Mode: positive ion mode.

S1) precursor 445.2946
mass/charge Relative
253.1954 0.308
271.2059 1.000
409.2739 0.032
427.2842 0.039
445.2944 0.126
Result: C27H41O5+; most likely C27H40O5 as [M+H]+. No structure assigned. (p = 0.94). RT = 217 s.
Annotated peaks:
- 445.2944 = precursor
- 271.2059 = C19H27O+
- 253.1954 = C19H25+

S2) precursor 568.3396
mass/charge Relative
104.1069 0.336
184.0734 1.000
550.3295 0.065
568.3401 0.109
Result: [M+H]+ of LPC 22:6, C30H50NO7P (rule-based lipid annotation). The chain is known only by its carbons and double bonds. RT = 389 s.
Annotated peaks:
- 568.3401 = precursor
- 550.3295 = C30H49NO6P+ loss of H2O
- 184.0734 = C5H15NO4P+
- 104.1069 = C5H14NO+

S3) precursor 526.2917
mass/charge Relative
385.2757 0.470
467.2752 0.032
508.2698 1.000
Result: Fragments are those of a lysophosphatidylethanolamine. Mass fits LPE 22:6, C27H44NO7P, as [M+H]+. The chain is known only by its carbons and double bonds. RT = 401 s

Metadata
Species: Homo sapiens
Mass spectrometer: LTQ Velos ETD
Material: blood plasma
Clinical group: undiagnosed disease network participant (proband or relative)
Method: LC-MS/MS lipidomics, positive mode
Title: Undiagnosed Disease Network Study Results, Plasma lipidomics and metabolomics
